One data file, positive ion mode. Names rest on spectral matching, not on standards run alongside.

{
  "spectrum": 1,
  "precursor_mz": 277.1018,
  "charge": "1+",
  "data": [[56.0501,212,"C3H6N+"],[84.0449,999,"C4H6NO+ loss of C6H11NO6"],[85.0289,40,"C4H5O2+ loss of C6H12N2O5"],[102.0552,215,"C4H8NO2+ (*CCC(N)C(=O)O)"],[130.0499,415,"C5H8NO3+ (*C(=O)CCC(N)C(=O)O)"],[134.0016,27],[148.0602,830,"C5H10NO4+ (*NC(CCC(=O)O)C(=O)O)"],[168.0655,29,"C8H10NO3+ loss of C2H7NO4"],[196.0603,21,"C9H10NO4+ loss of CH7NO3"],[214.0707,75,"C9H12NO5+ loss of CH5NO2"],[215.2576,46],[260.0768,84,"C10H14NO7+ loss of NH3"],[277.1022,202,"C10H17N2O7+ (precursor)"]]
}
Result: C10H16N2O7, seen as [M+H]+. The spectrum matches .gamma.-Glutamyl-L-glutamic Acid, C(=O)(O)CCC(NC(=O)CCC(N)C(=O)O)C(=O)O (MSI level 2). Class: Organic acids and derivatives / Carboxylic acids and derivatives. Observed at 771 s.

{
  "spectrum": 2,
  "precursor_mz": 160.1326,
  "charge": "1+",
  "data": [[51.9264,12],[55.0549,355,"C4H7+ loss of C4H11NO2"],[58.0659,17],[58.9880,14],[59.0498,97,"C3H7O+ loss of C5H11NO"],[60.0814,474,"C3H10N+ loss of C5H8O2"],[69.8941,15],[83.0497,81,"C5H7O+ loss of C3H11NO"],[101.0601,360,"C5H9O2+ loss of C3H9N"],[119.9598,12],[133.9315,12],[133.9972,26],[149.0403,17],[160.1330,999,"C8H18NO2+ (precursor)"]]
}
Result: The ion is C8H18NO2+. Observed at 778 s.

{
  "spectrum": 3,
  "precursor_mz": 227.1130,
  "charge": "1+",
  "data": [[56.0501,42],[64.9459,43],[69.8954,48],[83.0609,158,"C4H7N2+ (*Cc1c[nH]cn1)"],[93.0451,63,"C5H5N2+ loss of C4H10N2O3"],[95.0607,133,"C5H7N2+ loss of C4H8N2O3"],[110.0715,999,"C5H8N3+ histidine immonium"],[122.0715,86,"C6H8N3+ loss of C3H7NO3"],[152.0816,61,"C7H10N3O+ loss of C2H5NO2"],[156.0765,557,"C6H10N3O2+ (*NC(Cc1c[nH]cn1)C(=O)O)"],[164.0813,129,"C8H10N3O+ loss of CH5NO2"],[180.0768,89,"C8H10N3O2+ loss of CH5NO"],[181.1085,186,"C8H13N4O+ loss of CH2O2"],[198.0874,45,"C8H12N3O3+ loss of CH3N"],[210.0868,336,"C9H12N3O3+ loss of NH3"],[213.8664,191],[213.8920,58],[227.1133,163,"C9H15N4O3+ (precursor)"]]
}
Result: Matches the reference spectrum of Carnosine. Formula C9H14N4O3, ion [M+H]+, structure NCCC(=O)NC(Cc1c[nH]cn1)C(=O)O. Belongs to Peptidomimetics. Observed at 826 s.

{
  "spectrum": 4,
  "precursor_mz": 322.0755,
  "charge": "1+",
  "data": [[56.0502,539,"C3H6N+"],[68.9977,180,"C3HO2+"],[84.0448,999,"C4H6NO+"],[85.0290,157,"C4H5O2+"],[102.0554,194,"C4H8NO2+"],[120.0441,120,"C7H6NO+"],[130.0497,261,"C5H8NO3+ loss of C6H8O7"],[133.9987,135],[174.0392,236,"C6H8NO5+ loss of C5H8O5"],[194.0445,426,"C9H8NO4+ loss of C2H8O6"],[212.0544,665],[222.0385,219],[240.0492,524],[258.0615,579,"C10H12NO7+ loss of CH2O2 + H2O"],[276.0708,444,"C10H14NO8+ loss of CH2O2"],[286.0539,180],[286.1022,107],[304.0683,148]]
}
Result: Ion C11H16NO10+, likely [M+H]+ of C11H15NO10; structure open. Class: Carboxylic acids and derivatives. Observed at 936 s.
Chance of each structure for C11H15NO10 [M+H]+: O=C(O)CCC(NC(=O)CC(O)(CC(=O)O)C(=O)O)C(=O)O 0.37; O=C(O)CCC(NC(=O)C(O)(CC(=O)O)CC(=O)O)C(=O)O 0.11; NC(CCC(=O)O)C(=O)OC(CC(=O)O)(CC(=O)O)C(=O)O 0.06; not listed 0.46

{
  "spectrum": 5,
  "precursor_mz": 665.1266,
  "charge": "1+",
  "data": [[58.9072,358],[62.9778,504],[133.9979,606,"C5H3NaO3+•"],[344.0580,999,"C11H15NNaO10+"],[353.8357,490],[462.1228,520]]
}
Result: Ion C22H30N2NaO20+, likely [2M+Na]+ of C11H15NO10; structure open. Class: Carboxylic acids and derivatives. Another ion of the same compound would help confirm this. Observed at 939 s.

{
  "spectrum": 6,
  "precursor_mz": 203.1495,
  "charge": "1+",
  "data": [[51.0137,121],[62.0283,136],[70.0657,999,"C4H8N+ loss of C4H11N3O2"],[71.0610,387,"C3H7N2+ loss of C5H12N2O2"],[73.9023,114],[88.0877,197,"C3H10N3+ loss of C5H9NO2"],[97.0880,136],[116.0706,372,"C5H10NO2+ loss of C3H9N3"],[134.0021,179],[158.1286,157,"C7H16N3O+ loss of CH3NO"],[172.1075,167],[187.1535,114],[203.1498,791,"C8H19N4O2+ (precursor)"]]
}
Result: Level 3: C8H18N4O2 | [M+H]+ | Symmetric dimethylarginine or isomer | O=C(O)C(N)CCCNC(=NC)NC Alternative with the same formula: N,N-dimethylarginine (CN(C)C(=N)NCCCC(N)C(=O)O). Class: Carboxylic acids and derivatives. Observed at 1171 s.

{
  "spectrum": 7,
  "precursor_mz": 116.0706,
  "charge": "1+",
  "data": [[69.8933,29],[70.0658,999,"C4H8N+ loss of CH2O2"],[116.0706,87,"C5H10NO2+ (precursor)"]]
}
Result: The ion is C5H10NO2+. Class: Carboxylic acids and derivatives. Observed at 1224 s.
Chance of each structure for C5H9NO2 [M+H]+: Proline, O=C(O)C1CCCN1 0.32; not listed 0.68

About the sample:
Species: Mus musculus
Acquired on: Thermo Q Exactive Orbitrap
This injection: treatment: L-serine; health: oxygen-induced retinopathy; material: retina; dose: 0.6 ug/g body weight; time: postnatal day 17; strain: C57BL/6J
Study: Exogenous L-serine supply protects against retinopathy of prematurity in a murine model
